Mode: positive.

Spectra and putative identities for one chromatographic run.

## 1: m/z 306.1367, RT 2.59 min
moz = 138.022 y = 10000 assignment = C3H8NO3S+
moz = 123.117 y = 4380 assignment = C9H15+
moz = 95.086 y = 3164 assignment = C7H11+
moz = 120.995 y = 2494 assignment = C3H5O3S+
moz = 151.112 y = 2473 assignment = C10H15O+
moz = 259.049 y = 2372
moz = 109.101 y = 1119 assignment = C8H13+
moz = 241.037 y = 1033
moz = 81.070 y = 773 assignment = C6H9+
moz = 169.122 y = 750 assignment = C10H17O2+
Call: The ion is C13H24NO5S+.

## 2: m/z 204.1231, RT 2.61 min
moz = 86.097 y = 10000 assignment = C5H12N+
moz = 158.118 y = 9092 assignment = C8H16NO2+ loss of CH2O2
moz = 60.045 y = 3887 assignment = C2H6NO+
moz = 139.982 y = 1495
moz = 85.028 y = 1100 assignment = C4H5O2+
moz = 84.960 y = 915
moz = 146.060 y = 805
moz = 188.071 y = 784
moz = 180.119 y = 765
moz = 163.002 y = 713
Call: The ion is C9H18NO4+. Class: Carboxylic acids and derivatives.

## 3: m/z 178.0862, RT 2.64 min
moz = 132.081 y = 10000 assignment = C9H10N+ loss of CH2O2
moz = 178.086 y = 1310 assignment = C10H12NO2+ (precursor)
moz = 119.049 y = 470 assignment = C8H7O+ loss of C2H5NO
moz = 133.084 y = 388
moz = 58.066 y = 217
Call: Ion C10H12NO2+, likely [M+H]+ of C10H11NO2; structure open.
Possible structures for C10H11NO2 [M+H]+ (probability): 1,2,3,4-tetrahydroquinoline-2-carboxylic acid, O=C(O)C1CCc2ccccc2N1, p=0.44; 1,2,3,4-tetrahydroquinolin-2-yl formate, O=COC1CCc2ccccc2N1, p=0.04; something else, p=0.52

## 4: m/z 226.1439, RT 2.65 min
moz = 109.101 y = 10000 assignment = C8H13+
moz = 76.040 y = 3616 assignment = C2H6NO2+
moz = 123.117 y = 3274 assignment = C9H15+
moz = 180.138 y = 1650 assignment = C11H18NO+ loss of CH2O2
moz = 162.007 y = 1515
moz = 226.144 y = 1498 assignment = C12H20NO3+ (precursor)
moz = 81.070 y = 1313 assignment = C6H9+
moz = 84.960 y = 1007
moz = 151.112 y = 989 assignment = C10H15O+ loss of C2H5NO2
moz = 69.070 y = 956 assignment = C5H9+
Call: The ion is C12H20NO3+. Class: Carboxylic acids and derivatives.

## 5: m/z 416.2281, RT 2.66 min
moz = 202.107 y = 10000 assignment = C9H16NO4+
moz = 416.228 y = 4214 assignment = C20H34NO8+ (precursor)
moz = 123.117 y = 3572 assignment = C9H15+
moz = 216.124 y = 2908
moz = 145.049 y = 1768 assignment = C6H9O4+
moz = 81.070 y = 1108 assignment = C6H9+
moz = 159.065 y = 476 assignment = C7H11O4+
moz = 115.039 y = 422 assignment = C5H7O3+
moz = 102.091 y = 419 assignment = C5H12NO+
moz = 89.060 y = 282
Call: Ion C20H34NO8+, likely [M+H]+ of C20H33NO8; structure open.
Possible structures for C20H33NO8 [M+H]+ (probability): COC(=O)CCC(=O)OC1CC(C)(C)N(CCOC(=O)CCC(=O)O)C(C)(C)C1 (in silico), p=0.21; something else, p=0.79

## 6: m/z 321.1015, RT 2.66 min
moz = 321.101 y = 10000 assignment = C14H17N4O3S+ (precursor)
moz = 204.044 y = 4783 assignment = C6H10N3O3S+
moz = 124.087 y = 3071 assignment = C6H10N3+
moz = 134.060 y = 2432 assignment = C8H8NO+
moz = 198.022 y = 1798 assignment = C8H8NO3S+
moz = 255.123 y = 1259 assignment = C14H15N4O+ loss of H2O2S
moz = 108.045 y = 1232
moz = 123.079 y = 553 assignment = C6H9N3+•
moz = 136.075 y = 337 assignment = C8H10NO+
moz = 280.225 y = 331
Call: [M+H]+ of C14H16N4O3S. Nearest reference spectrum N4-Acetylsulfamethazine, CC(O)=Nc1ccc(S(=O)(=O)Nc2nc(C)cc(C)n2)cc1; the fit is partial, so an isomer is as likely. Belongs to Benzene and substituted derivatives.

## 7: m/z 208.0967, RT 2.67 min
moz = 120.081 y = 10000 assignment = C8H10N+ phenylalanine immonium
moz = 84.960 y = 2939
moz = 166.086 y = 2365 assignment = C9H12NO2+ loss of C2H2O
moz = 143.997 y = 1245
moz = 162.091 y = 1049 assignment = C10H12NO+ loss of CH2O2
moz = 102.970 y = 747
moz = 149.060 y = 405 assignment = C9H9O2+ loss of C2H5NO
moz = 121.084 y = 365
moz = 120.981 y = 355
moz = 125.986 y = 349
Call: Neutral formula C11H13NO3 ([M+H]+); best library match N-acetylphenylalanine, SMILES CC(=O)NC(Cc1ccccc1)C(=O)O. (Carboxylic acids and derivatives)

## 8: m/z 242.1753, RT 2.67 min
moz = 128.071 y = 10000 assignment = C6H10NO2+
moz = 197.012 y = 1921
moz = 102.091 y = 912 assignment = C5H12NO+
moz = 100.076 y = 674 assignment = C5H10NO+
moz = 159.970 y = 534
moz = 242.176 y = 527 assignment = C13H24NO3+ (precursor)
moz = 120.981 y = 378
moz = 223.030 y = 364
moz = 70.955 y = 297
Call: The ion is C13H24NO3+.

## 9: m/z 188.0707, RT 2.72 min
moz = 188.070 y = 10000 assignment = C11H10NO2+ (precursor)
moz = 160.076 y = 9668 assignment = C10H10NO+ loss of CO
moz = 174.056 y = 2206 assignment = C10H8NO2+ loss of CH2
moz = 146.060 y = 1641 assignment = C9H8NO+ loss of C2H2O
moz = 72.081 y = 1503
moz = 55.935 y = 1356
moz = 130.065 y = 1313 assignment = C9H8N+ loss of C2H2O2
moz = 170.118 y = 1232
moz = 83.086 y = 803
moz = 165.982 y = 773
Call: The ion is C11H10NO2+.

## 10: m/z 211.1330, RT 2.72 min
moz = 133.101 y = 10000 assignment = C10H13+ loss of C2H6O3
moz = 151.112 y = 7358 assignment = C10H15O+ loss of C2H4O2
moz = 193.122 y = 3569 assignment = C12H17O2+ loss of H2O
moz = 147.117 y = 2424 assignment = C11H15+ loss of CH2O2 + H2O
moz = 155.070 y = 2162 assignment = C8H11O3+ loss of C4H8
moz = 211.133 y = 1979 assignment = C12H19O3+ (precursor)
moz = 137.060 y = 1693 assignment = C8H9O2+ loss of C4H10O
moz = 149.060 y = 1649
moz = 105.070 y = 1633 assignment = C8H9+
moz = 69.070 y = 1631 assignment = C5H9+
Call: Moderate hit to Jasmonic acid, C1CC(=O)C(CC=CCC)C1CC(=O)O; C12H18O3 as [M+H]+. The formula is firmer than the structure. Belongs to Fatty Acyls.

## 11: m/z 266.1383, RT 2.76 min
moz = 165.127 y = 10000 assignment = C11H17O+
moz = 191.106 y = 3855 assignment = C12H15O2+ loss of C2H5NO2
moz = 266.138 y = 2671 assignment = C14H20NO4+ (precursor)
moz = 224.128 y = 1644 assignment = C12H18NO3+ loss of C2H2O
moz = 163.112 y = 1643 assignment = C11H15O+
moz = 149.096 y = 1589 assignment = C10H13O+
moz = 74.024 y = 1242 assignment = C2H4NO2+
moz = 121.065 y = 522 assignment = C8H9O+
moz = 220.133 y = 469 assignment = C13H18NO2+ loss of CH2O2
moz = 166.131 y = 452
Call: Ion formula probably C14H20NO4+. This ion alone may not settle the call.

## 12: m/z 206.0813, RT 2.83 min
moz = 188.071 y = 10000 assignment = C11H10NO2+ loss of H2O
moz = 160.076 y = 9624 assignment = C10H10NO+ loss of CH2O2
moz = 118.065 y = 9092 assignment = C8H8N+ loss of C3H4O3
moz = 130.065 y = 6870 assignment = C9H8N+ indolylmethyl (quinolinium)
moz = 146.060 y = 6685 assignment = C9H8NO+ loss of C2H4O2
moz = 206.081 y = 5845 assignment = C11H12NO3+ (precursor)
moz = 170.060 y = 3896 assignment = C11H8NO+ loss of 2 H2O
moz = 132.081 y = 1742 assignment = C9H10N+ loss of C2H2O3
moz = 144.081 y = 1393 assignment = C10H10N+ loss of CH2O3
moz = 189.074 y = 540
Call: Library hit: Indolelactic acid; C11H11NO3; [M+H]+; c1ccc2c(CC(O)C(=O)O)c[nH]c2c1. Class: Organoheterocyclic compounds / Indoles and derivatives.

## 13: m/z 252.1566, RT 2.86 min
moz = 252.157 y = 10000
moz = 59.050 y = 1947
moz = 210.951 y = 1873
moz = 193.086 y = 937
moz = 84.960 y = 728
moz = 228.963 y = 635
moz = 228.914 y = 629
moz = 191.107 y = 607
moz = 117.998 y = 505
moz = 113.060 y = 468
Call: No confident match or formula.

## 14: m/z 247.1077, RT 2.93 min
moz = 188.071 y = 10000 assignment = C11H10NO2+ loss of C2H5NO
moz = 159.092 y = 9463 assignment = C10H11N2+ tryptophan immonium
moz = 201.102 y = 6646 assignment = C12H13N2O+ loss of CH2O2
moz = 130.065 y = 3210 assignment = C9H8N+ indolylmethyl (quinolinium)
moz = 146.060 y = 2406 assignment = C9H8NO+
moz = 205.097 y = 1765 assignment = C11H13N2O2+ loss of C2H2O
moz = 187.087 y = 1455 assignment = C11H11N2O+ loss of C2H4O2
moz = 170.060 y = 1140 assignment = C11H8NO+ loss of C2H7NO2
moz = 132.081 y = 975 assignment = C9H10N+
moz = 189.074 y = 706
Call: N-Acetyltryptophan, C13H14N2O3, [M+H]+, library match (level 2). SMILES CC(=O)NC(Cc1c[nH]c2ccccc12)C(=O)O. (Organic acids and derivatives > Carboxylic acids and derivatives)

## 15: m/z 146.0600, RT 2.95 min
moz = 118.065 y = 10000 assignment = C8H8N+ loss of CO
moz = 146.060 y = 3979 assignment = C9H8NO+ (precursor)
moz = 122.019 y = 2118
moz = 119.069 y = 463
moz = 123.964 y = 455
moz = 124.015 y = 439
moz = 91.054 y = 407 assignment = C7H7+ loss of C2HNO
moz = 84.960 y = 357
moz = 121.966 y = 296
moz = 97.008 y = 244
Call: The ion is C9H8NO+. Class: Indoles and derivatives. May be an in-source fragment.

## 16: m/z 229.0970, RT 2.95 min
moz = 159.092 y = 10000 assignment = C10H11N2+ loss of C3H2O2
moz = 187.087 y = 6641 assignment = C11H11N2O+ loss of C2H2O
moz = 201.102 y = 6621 assignment = C12H13N2O+ loss of CO
moz = 169.076 y = 2539 assignment = C11H9N2+ loss of C2H4O2
moz = 170.060 y = 1681 assignment = C11H8NO+ loss of C2H5NO
moz = 132.081 y = 1281 assignment = C9H10N+ loss of C4H3NO2
moz = 183.092 y = 777 assignment = C12H11N2+ loss of CH2O2
moz = 163.940 y = 704
moz = 130.065 y = 609 assignment = C9H8N+ loss of C4H5NO2
moz = 181.951 y = 492
Call: The ion is C13H13N2O2+. Class: Carboxylic acids and derivatives.

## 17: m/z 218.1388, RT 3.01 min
moz = 76.039 y = 10000 assignment = C2H6NO2+
moz = 97.101 y = 4275 assignment = C7H13+
moz = 125.096 y = 3271 assignment = C8H13O+ loss of C2H7NO3
moz = 190.952 y = 2666
moz = 200.128 y = 1786 assignment = C10H18NO3+ loss of H2O
moz = 172.940 y = 1705
moz = 55.055 y = 1600 assignment = C4H7+
moz = 194.943 y = 1238
moz = 176.972 y = 1068
moz = 113.060 y = 916 assignment = C6H9O2+
Call: The ion is C10H20NO4+. Class: Carboxylic acids and derivatives.

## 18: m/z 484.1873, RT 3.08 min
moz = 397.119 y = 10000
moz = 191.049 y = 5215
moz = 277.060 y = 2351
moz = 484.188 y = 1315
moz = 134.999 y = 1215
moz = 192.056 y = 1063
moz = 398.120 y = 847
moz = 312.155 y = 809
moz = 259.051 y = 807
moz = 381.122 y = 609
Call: Unassigned.

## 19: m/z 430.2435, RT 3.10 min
moz = 216.123 y = 10000 assignment = C10H18NO4+
moz = 430.243 y = 2751 assignment = C21H36NO8+ (precursor)
moz = 123.117 y = 2668 assignment = C9H15+
moz = 159.065 y = 2571 assignment = C7H11O4+
moz = 115.039 y = 1188 assignment = C5H7O3+
moz = 81.070 y = 872 assignment = C6H9+
moz = 102.091 y = 798 assignment = C5H12NO+
moz = 84.081 y = 676 assignment = C5H10N+
moz = 99.044 y = 536 assignment = C5H7O2+
moz = 217.126 y = 511
Call: The ion is C21H36NO8+. Class: Carboxylic acids and derivatives.

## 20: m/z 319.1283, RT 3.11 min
moz = 283.107 y = 10000 assignment = C16H15N2O3+ loss of 2 H2O
moz = 241.097 y = 9077 assignment = C14H13N2O2+ loss of C2H6O3
moz = 256.096 y = 5488 assignment = C15H14NO3+ loss of CH5NO2
moz = 301.118 y = 2634 assignment = C16H17N2O4+ loss of H2O
moz = 226.074 y = 2344 assignment = C13H10N2O2+•
moz = 229.097 y = 2123 assignment = C13H13N2O2+ loss of C3H6O3
moz = 255.113 y = 1409 assignment = C15H15N2O2+ loss of CH2O2 + H2O
moz = 302.100 y = 1351
moz = 242.100 y = 1106
moz = 188.071 y = 977 assignment = C11H10NO2+
Call: Ion C16H19N2O5+, likely [M+H]+ of C16H18N2O5; structure open.
Possible structures for C16H18N2O5 [M+H]+ (probability): C=CC1=C(C)C(=O)NC1(O)C=C1NC(=O)C(CCC(=O)O)=C1C, p=0.19; C=CC1=C(C)C(=O)NC1=CC1(O)NC(=O)C(CCC(=O)O)=C1C, p=0.08; C=CC1=C(C)C(O)(C=C2NC(=O)C(CCC(=O)O)=C2C)NC1=O, p=0.06; something else, p=0.67

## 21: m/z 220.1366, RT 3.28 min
moz = 125.096 y = 10000 assignment = C8H13O+ loss of C2H9NOS
moz = 203.110 y = 9419 assignment = C10H19O2S+ loss of NH3
moz = 97.101 y = 6743 assignment = C7H13+
moz = 143.107 y = 3049 assignment = C8H15O2+ loss of C2H7NS
moz = 61.011 y = 2181 assignment = C2H5S+
moz = 83.086 y = 1992 assignment = C6H11+
moz = 90.977 y = 1787
moz = 55.055 y = 1399 assignment = C4H7+
moz = 107.085 y = 853 assignment = C8H11+
moz = 115.058 y = 721 assignment = C6H11S+
Call: The ion is C10H22NO2S+. Class: Lactones.

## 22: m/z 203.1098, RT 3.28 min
moz = 97.101 y = 10000 assignment = C7H13+
moz = 125.096 y = 5815 assignment = C8H13O+ loss of C2H6OS
moz = 83.086 y = 4402 assignment = C6H11+
moz = 55.055 y = 3630 assignment = C4H7+
moz = 61.011 y = 2988 assignment = C2H5S+
moz = 60.045 y = 1803
moz = 162.007 y = 1466
moz = 107.086 y = 1405 assignment = C8H11+ loss of C2H8O2S
moz = 84.960 y = 1345
moz = 139.982 y = 1190
Call: The ion is C10H19O2S+.

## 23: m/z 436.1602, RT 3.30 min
moz = 243.101 y = 10000 assignment = C15H15O3+
moz = 123.044 y = 8501 assignment = C7H7O2+
moz = 107.049 y = 6851 assignment = C7H7O+
moz = 133.065 y = 4058 assignment = C9H9O+
moz = 308.104 y = 2725 assignment = C19H16O4+•
moz = 147.044 y = 1747 assignment = C9H7O2+
moz = 141.018 y = 1704 assignment = C6H5O4+
moz = 85.028 y = 1404 assignment = C4H5O2+
moz = 244.105 y = 983
moz = 267.102 y = 865 assignment = C17H15O3+
Call: Ion C21H26NO9+, likely [M+NH4]+ of C21H22O9; structure open. Class: Isoflavonoids.
Possible structures for C21H22O9 [M+NH4]+ (probability): Equol 7-O-glucuronide, O=C(O)C1OC(Oc2ccc3c(c2)OCC(c2ccc(O)cc2)C3)C(O)C(O)C1O, p=0.27; Equol 4'-O-glucuronide, O=C(O)C1OC(Oc2ccc(C3COc4cc(O)ccc4C3)cc2)C(O)C(O)C1O, p=0.09; something else, p=0.64

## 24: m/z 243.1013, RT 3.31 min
moz = 123.044 y = 10000 assignment = C7H7O2+
moz = 133.065 y = 9194 assignment = C9H9O+
moz = 107.049 y = 5693 assignment = C7H7O+ hydroxybenzyl
moz = 105.070 y = 1241 assignment = C8H9+
moz = 197.012 y = 829
moz = 243.100 y = 781 assignment = C15H15O3+ (precursor)
moz = 134.068 y = 585
moz = 149.060 y = 506 assignment = C9H9O2+ loss of C6H6O
moz = 124.048 y = 340
moz = 99.081 y = 265
Call: Level 2: Equol | C15H14O3 | [M+H]+ | c1c(O)ccc2c1OCC(c1ccc(O)cc1)C2 No standard was run, so an isomer is possible. Compound class: Phenylpropanoids and polyketides > Isoflavonoids. Co-elutes with 23, which gives this ion as a fragment: possibly formed in the source.

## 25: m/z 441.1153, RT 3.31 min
moz = 199.022 y = 10000 assignment = C6H8NaO6+
moz = 441.115 y = 4219 assignment = C21H22NaO9+ (precursor)
moz = 265.083 y = 3940 assignment = C15H14NaO3+
moz = 102.092 y = 1138
moz = 181.010 y = 928 assignment = C6H6NaO5+
moz = 184.074 y = 612
moz = 88.945 y = 595
moz = 131.102 y = 585
moz = 119.035 y = 554
moz = 56.043 y = 550
Call: Ion C21H22NaO9+, likely [M+Na]+ of C21H22O9; structure open.
Possible structures for C21H22O9 [M+Na]+ (probability): Equol 4'-O-glucuronide, O=C(O)C1OC(Oc2ccc(C3COc4cc(O)ccc4C3)cc2)C(O)C(O)C1O, p=0.12; Equol 7-O-glucuronide, O=C(O)C1OC(Oc2ccc3c(c2)OCC(c2ccc(O)cc2)C3)C(O)C(O)C1O, p=0.10; something else, p=0.78

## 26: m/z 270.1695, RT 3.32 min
moz = 76.040 y = 10000 assignment = C2H6NO2+
moz = 135.117 y = 7314 assignment = C10H15+
moz = 177.127 y = 5039 assignment = C12H17O+ loss of C2H7NO3
moz = 149.133 y = 4639 assignment = C11H17+
moz = 93.070 y = 3547 assignment = C7H9+
moz = 153.127 y = 3245 assignment = C10H17O+
moz = 133.101 y = 2854 assignment = C10H13+
moz = 252.159 y = 2759 assignment = C14H22NO3+ loss of H2O
moz = 107.086 y = 2693 assignment = C8H11+
moz = 270.167 y = 2001 assignment = C14H24NO4+ (precursor)
Call: Ion C14H24NO4+, likely [M+H]+ of C14H23NO4; structure open. Class: Carboxylic acids and derivatives.
Possible structures for C14H23NO4 [M+H]+ (probability): CCCCCC1C(=O)CCC1CC(=O)NCC(=O)O (in silico), p=0.12; something else, p=0.88

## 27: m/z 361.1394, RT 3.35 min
moz = 273.123 y = 10000 assignment = C15H17N2O3+ loss of C3H4O3
moz = 301.118 y = 5527 assignment = C16H17N2O4+ loss of C2H4O2
moz = 255.113 y = 4312 assignment = C15H15N2O2+
moz = 283.108 y = 4280 assignment = C16H15N2O3+ loss of C2H6O3
moz = 361.138 y = 4126 assignment = C18H21N2O6+ (precursor)
moz = 299.138 y = 3301 assignment = C17H19N2O3+ loss of CH2O3
moz = 333.143 y = 2233
moz = 315.133 y = 1881
moz = 227.118 y = 1639 assignment = C14H15N2O+
moz = 343.130 y = 685 assignment = C18H19N2O5+ loss of H2O
Call: Ion C18H21N2O6+, likely [M+H]+ of C18H20N2O6; structure open.

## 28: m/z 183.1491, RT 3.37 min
moz = 72.081 y = 10000 assignment = C4H10N+
moz = 113.964 y = 1809
moz = 131.974 y = 1057
moz = 57.070 y = 1027 assignment = C4H9+
moz = 156.138 y = 869 assignment = C9H18NO+ loss of HCN
moz = 100.076 y = 674 assignment = C5H10NO+ loss of C5H9N
moz = 159.969 y = 418
moz = 141.959 y = 347
moz = 72.937 y = 230
moz = 73.084 y = 211
Call: The ion is C10H19N2O+.

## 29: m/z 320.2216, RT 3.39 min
moz = 320.222 y = 10000 assignment = C19H30NO3+ (precursor)
moz = 163.075 y = 6875 assignment = C10H11O2+
moz = 220.133 y = 5898 assignment = C13H18NO2+
moz = 119.049 y = 2056 assignment = C8H7O+
moz = 180.102 y = 1940 assignment = C10H14NO2+
moz = 85.065 y = 504 assignment = C5H9O+
moz = 164.079 y = 497
moz = 184.170 y = 439 assignment = C11H22NO+
moz = 221.136 y = 380
moz = 255.113 y = 379
Call: Ion C19H30NO3+, likely [M+H]+ of C19H29NO3; structure open. Class: Benzene and substituted derivatives.
Possible structures for C19H29NO3 [M+H]+ (probability): Cc1ccc(C(=O)OCCN2C(C)(C)CC(O)CC2(C)C)cc1 (in silico), p=0.15; something else, p=0.85

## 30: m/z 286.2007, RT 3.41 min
moz = 85.028 y = 10000 assignment = C4H5O2+
moz = 286.201 y = 4695 assignment = C15H28NO4+ (precursor)
moz = 227.128 y = 1370 assignment = C12H19O4+ loss of C3H9N
moz = 60.081 y = 1212 assignment = C3H10N+
moz = 97.101 y = 746 assignment = C7H13+
moz = 240.910 y = 526
moz = 81.070 y = 225
moz = 86.032 y = 215
moz = 144.102 y = 211
moz = 135.080 y = 208
Call: The ion is C15H28NO4+. Class: Fatty Acyls.

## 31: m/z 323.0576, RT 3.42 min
moz = 123.044 y = 10000 assignment = C7H7O2+
moz = 133.065 y = 6343 assignment = C9H9O+
moz = 107.049 y = 3564 assignment = C7H7O+
moz = 323.058 y = 1273 assignment = C15H15O6S+ (precursor)
moz = 213.022 y = 1232 assignment = C9H9O4S+
moz = 131.049 y = 1205 assignment = C9H7O+
moz = 187.005 y = 1086 assignment = C7H7O4S+
moz = 243.101 y = 1064 assignment = C15H15O3+ loss of SO3
moz = 149.060 y = 435 assignment = C9H9O2+
moz = 137.059 y = 424 assignment = C8H9O2+
Call: Ion C15H15O6S+, likely [M+H]+ of C15H14O6S; structure open.
Possible structures for C15H14O6S [M+H]+ (probability): O=S(=O)(O)Oc1ccc(C2COc3cc(O)ccc3C2)cc1, p=0.31; something else, p=0.69

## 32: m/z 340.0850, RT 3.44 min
moz = 243.101 y = 10000 assignment = C15H15O3+ loss of H3NO3S
moz = 123.044 y = 8525 assignment = C7H7O2+
moz = 133.065 y = 3928 assignment = C9H9O+
moz = 107.049 y = 3706 assignment = C7H7O+
moz = 244.105 y = 1050
moz = 323.058 y = 987 assignment = C15H15O6S+ loss of NH3
moz = 124.047 y = 349
moz = 149.060 y = 309
moz = 137.060 y = 309
moz = 59.050 y = 220
Call: Ion C15H18NO6S+, likely [M+NH4]+ of C15H14O6S; structure open.
Possible structures for C15H14O6S [M+NH4]+ (probability): O=S(=O)(O)Oc1ccc(C2COc3cc(O)ccc3C2)cc1, p=0.24; O=S(=O)(O)Oc1cccc(C2COc3cc(O)ccc3C2)c1 (in silico), p=0.03; O=S(=O)(O)Oc1ccc2c(c1)OCC(c1ccc(O)cc1)C2 (in silico), p=0.03; something else, p=0.70

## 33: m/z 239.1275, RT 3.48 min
moz = 121.065 y = 10000 assignment = C8H9O+
moz = 89.060 y = 4868 assignment = C4H9O2+
moz = 105.070 y = 4497 assignment = C8H9+
moz = 71.049 y = 3882 assignment = C4H7O+
moz = 179.143 y = 2634
moz = 93.070 y = 2374 assignment = C7H9+
moz = 133.086 y = 1492 assignment = C6H13O3+
moz = 101.060 y = 954 assignment = C5H9O2+
moz = 179.107 y = 934 assignment = C11H15O2+ loss of C2H4O2
moz = 83.049 y = 899 assignment = C5H7O+
Call: Ion C13H19O4+, likely [M+H]+ of C13H18O4; structure open.
Possible structures for C13H18O4 [M+H]+ (probability): Cc1ccc(C2OCC(CO)(CO)CO2)cc1, p=0.21; [2-benzyl-5-(hydroxymethyl)-1,3-dioxan-5-yl]methanol, OCC1(CO)COC(Cc2ccccc2)OC1, p=0.03; something else, p=0.76

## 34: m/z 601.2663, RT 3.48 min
moz = 255.113 y = 10000 assignment = C15H15N2O2+
moz = 301.118 y = 7480 assignment = C16H17N2O4+
moz = 301.154 y = 3699 assignment = C17H21N2O3+
moz = 285.123 y = 3201 assignment = C16H17N2O3+
moz = 300.146 y = 1820 assignment = C17H20N2O3+•
moz = 299.138 y = 1637 assignment = C17H19N2O3+
moz = 411.153 y = 924
moz = 283.109 y = 878 assignment = C16H15N2O3+
moz = 224.108 y = 845 assignment = C15H14NO+
moz = 225.102 y = 660 assignment = C14H13N2O+
Call: Ion C33H37N4O7+, likely [M+H]+ of C33H36N4O7; structure open. Class: Tetrapyrroles and derivatives.

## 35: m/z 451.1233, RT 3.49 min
moz = 149.060 y = 10000 assignment = C9H9O2+
moz = 275.091 y = 6309 assignment = C15H15O5+
moz = 121.065 y = 3550 assignment = C8H9O+
moz = 257.081 y = 1155 assignment = C15H13O4+
moz = 229.085 y = 1034 assignment = C14H13O3+
moz = 181.050 y = 964 assignment = C9H9O4+
moz = 163.039 y = 779 assignment = C9H7O3+
moz = 150.063 y = 530
moz = 276.096 y = 368
moz = 153.054 y = 270
Call: Ion C21H23O11+, likely [M+H]+ of C21H22O11; structure open. Class: Stilbenes.

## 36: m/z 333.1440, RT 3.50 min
moz = 255.113 y = 10000 assignment = C15H15N2O2+ loss of C2H6O3
moz = 301.118 y = 4182 assignment = C16H17N2O4+ loss of CH4O
moz = 283.108 y = 1094 assignment = C16H15N2O3+ loss of CH6O2
moz = 149.060 y = 971 assignment = C9H9O2+
moz = 227.118 y = 952 assignment = C14H15N2O+
moz = 256.116 y = 786
moz = 257.129 y = 555 assignment = C15H17N2O2+ loss of C2H4O3
moz = 302.120 y = 507
moz = 135.003 y = 501 assignment = C2H3N2O5+
moz = 241.097 y = 431 assignment = C14H13N2O2+ loss of C3H8O3
Call: Ion C17H21N2O5+, likely [M+H]+ of C17H20N2O5; structure open.

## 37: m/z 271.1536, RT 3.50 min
moz = 253.143 y = 10000 assignment = C14H21O4+ loss of H2O
moz = 235.133 y = 3884 assignment = C14H19O3+ loss of 2 H2O
moz = 192.910 y = 1442
moz = 84.960 y = 1224
moz = 189.127 y = 1155 assignment = C13H17O+ loss of CH6O4
moz = 137.059 y = 1140 assignment = C8H9O2+
moz = 248.901 y = 1046
moz = 254.146 y = 998
moz = 207.138 y = 962 assignment = C13H19O2+ loss of CH2O2 + H2O
moz = 81.070 y = 893 assignment = C6H9+
Call: Ion C14H23O5+, likely [M+H]+ of C14H22O5; structure open.

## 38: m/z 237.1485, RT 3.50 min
moz = 111.080 y = 10000 assignment = C7H11O+
moz = 237.149 y = 6636 assignment = C14H21O3+ (precursor)
moz = 213.923 y = 3657
moz = 135.080 y = 2015 assignment = C9H11O+
moz = 121.065 y = 1804 assignment = C8H9O+
moz = 181.085 y = 1663 assignment = C10H13O3+ loss of C4H8
moz = 191.143 y = 1050 assignment = C13H19O+ loss of CH2O2
moz = 55.935 y = 950
moz = 201.923 y = 726
moz = 95.086 y = 662 assignment = C7H11+
Call: The ion is C14H21O3+.
Possible structures for C14H20O3 [M+H]+ (probability): CC(=O)C=CC1(C)C(=O)C2(CCC1(C)C)CO2, p=0.07; CC(=O)C1C(O)CCC2=CC(=O)CC(C)C21C, p=0.04; 4-(2-hydroxy-5-methylphenyl)-5-methylhexanoic acid, Cc1ccc(O)c(C(CCC(=O)O)C(C)C)c1 (in silico), p=0.03; something else, p=0.86
